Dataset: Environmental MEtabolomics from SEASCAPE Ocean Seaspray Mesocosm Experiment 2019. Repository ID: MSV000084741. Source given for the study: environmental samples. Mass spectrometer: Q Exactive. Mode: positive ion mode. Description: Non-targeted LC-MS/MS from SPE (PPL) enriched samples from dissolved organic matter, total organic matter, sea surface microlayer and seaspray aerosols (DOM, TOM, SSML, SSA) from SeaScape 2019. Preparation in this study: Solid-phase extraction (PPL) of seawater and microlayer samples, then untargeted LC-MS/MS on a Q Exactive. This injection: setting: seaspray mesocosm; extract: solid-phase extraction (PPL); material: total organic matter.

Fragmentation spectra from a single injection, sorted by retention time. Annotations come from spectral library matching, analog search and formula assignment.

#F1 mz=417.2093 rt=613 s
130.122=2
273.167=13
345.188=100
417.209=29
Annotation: C18H34NaO9+; most likely C18H34O9 as [M+Na]+. No structure assigned. (p = 0.95).
Fragment ions: 273.167 = C12H26NaO5+ (loss of C6H8O4); 345.188 = C15H30NaO7+ (loss of C3H4O2); 417.209 = precursor
Possible structures for C18H34O9 [M+Na]+ (probability): O=C(O)CCOCCCOCCCOCCCOCCCOCCC(=O)O (in silico): 15%; C=CCOCCOCCOCCOCCOCCOCCOCCC(=O)O: 8%; other: 77%

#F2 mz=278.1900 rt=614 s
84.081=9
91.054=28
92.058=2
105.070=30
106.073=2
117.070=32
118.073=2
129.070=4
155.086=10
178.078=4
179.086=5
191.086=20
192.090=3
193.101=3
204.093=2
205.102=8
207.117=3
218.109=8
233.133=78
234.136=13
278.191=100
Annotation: Neutral formula C20H23N ([M+H]+); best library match Amitriptyline, SMILES CN(C)CCC=C1c2ccccc2CCc2ccccc21.
Fragment ions: 84.081 = C5H10N+ (loss of C15H14); 91.054 = C7H7+ benzyl/tropylium; 105.070 = C8H9+ (loss of C12H15N); 117.070 = C9H9+ (loss of C11H15N); 129.070 = C10H9+ (loss of C10H15N); 155.086 = C12H11+ (loss of C8H13N); 179.086 = C14H11+ (loss of C6H13N); 191.086 = C15H11+ (loss of C5H13N); 193.101 = C15H13+ (loss of C5H11N); 205.102 = C16H13+ (piece *C=C1c2ccccc2CCc2ccccc21); 207.117 = C16H15+ (piece *C=C1c2ccccc2CCc2ccccc21); 218.109 = C17H14+•; 233.133 = C18H17+ (loss of C2H7N); 278.191 = precursor

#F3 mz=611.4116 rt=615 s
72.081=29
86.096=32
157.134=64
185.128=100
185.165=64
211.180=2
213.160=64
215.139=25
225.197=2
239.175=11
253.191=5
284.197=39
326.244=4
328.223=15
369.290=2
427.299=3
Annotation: The ion is C30H55N6O7+. Likely class: Carboxylic acids and derivatives. (p = 0.95).
Fragment ions: 72.081 = C4H10N+; 86.096 = C5H12N+; 157.134 = C8H17N2O+; 185.128 = C9H17N2O2+; 185.165 = C10H21N2O+; 213.160 = C11H21N2O2+; 215.139 = C10H19N2O3+; 239.175 = C13H23N2O2+; 253.191 = C14H25N2O2+; 284.197 = C14H26N3O3+; 328.223 = C16H30N3O4+

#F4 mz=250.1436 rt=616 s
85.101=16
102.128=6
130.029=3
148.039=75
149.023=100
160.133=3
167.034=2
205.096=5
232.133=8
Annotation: The ion is C14H20NO3+. Likely class: Benzene and substituted derivatives. (p = 1.00).
Fragment ions: 85.101 = C6H13+ (loss of C8H7NO3); 102.128 = C6H16N+ (loss of C8H4O3); 148.039 = C8H6NO2+ (loss of C6H14O); 149.023 = C8H5O3+ (loss of C6H15N); 232.133 = C14H18NO2+ (loss of H2O)

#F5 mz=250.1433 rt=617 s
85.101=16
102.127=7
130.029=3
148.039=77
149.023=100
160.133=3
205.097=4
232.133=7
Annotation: The ion is C14H20NO3+. (p = 1.00).
Fragment ions: 85.101 = C6H13+ (loss of C8H7NO3); 102.127 = C6H16N+ (loss of C8H4O3); 148.039 = C8H6NO2+ (loss of C6H14O); 149.023 = C8H5O3+ (loss of C6H15N); 232.133 = C14H18NO2+ (loss of H2O)

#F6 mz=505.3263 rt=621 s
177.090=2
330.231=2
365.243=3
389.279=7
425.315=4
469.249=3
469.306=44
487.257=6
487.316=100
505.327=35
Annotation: The ion is C28H45N2O6+. (p = 0.97).
Fragment ions: 389.279 = C23H37N2O3+ (loss of C5H8O3); 425.315 = C27H41N2O2+ (loss of CH4O4); 469.306 = C28H41N2O4+ (loss of 2 H2O); 487.316 = C28H43N2O5+ (loss of H2O); 505.327 = precursor

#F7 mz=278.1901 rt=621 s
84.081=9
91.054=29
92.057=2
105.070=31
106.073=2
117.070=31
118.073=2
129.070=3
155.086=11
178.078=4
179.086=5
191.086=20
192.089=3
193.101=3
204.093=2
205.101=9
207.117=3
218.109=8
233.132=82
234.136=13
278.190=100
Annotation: C20H23N, seen as [M+H]+. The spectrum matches Amitriptyline, CN(C)CCC=C1c2ccccc2CCc2ccccc21 (MSI level 2). Belongs to Benzenoids / Dibenzocycloheptenes.
Fragment ions: 84.081 = C5H10N+ (loss of C15H14); 91.054 = C7H7+ benzyl/tropylium; 105.070 = C8H9+ (loss of C12H15N); 117.070 = C9H9+ (loss of C11H15N); 129.070 = C10H9+ (loss of C10H15N); 155.086 = C12H11+ (loss of C8H13N); 179.086 = C14H11+ (loss of C6H13N); 191.086 = C15H11+ (loss of C5H13N); 193.101 = C15H13+ (loss of C5H11N); 205.101 = C16H13+ (piece *C=C1c2ccccc2CCc2ccccc21); 207.117 = C16H15+ (piece *C=C1c2ccccc2CCc2ccccc21); 233.132 = C18H17+ (loss of C2H7N); 278.190 = precursor

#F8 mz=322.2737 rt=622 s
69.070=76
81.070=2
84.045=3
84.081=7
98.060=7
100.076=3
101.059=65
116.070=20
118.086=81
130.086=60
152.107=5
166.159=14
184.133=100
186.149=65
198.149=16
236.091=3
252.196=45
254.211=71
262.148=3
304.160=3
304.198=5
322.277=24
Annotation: C20H36NO2+; most likely C20H35NO2 as [M+H]+. No structure assigned. (p = 0.88).
Fragment ions: 69.070 = C5H9+; 84.081 = C5H10N+; 98.060 = C5H8NO+; 101.059 = C5H9O2+; 116.070 = C5H10NO2+; 118.086 = C5H12NO2+; 130.086 = C6H12NO2+ (loss of C14H24); 152.107 = C9H14NO+ (loss of C11H22O); 166.159 = C11H20N+ (loss of C9H16O2); 184.133 = C10H18NO2+ (loss of C10H18); 186.149 = C10H20NO2+ (loss of C10H16); 198.149 = C11H20NO2+ (loss of C9H16); 252.196 = C15H26NO2+ (loss of C5H10); 254.211 = C15H28NO2+ (loss of C5H8); 322.277 = precursor
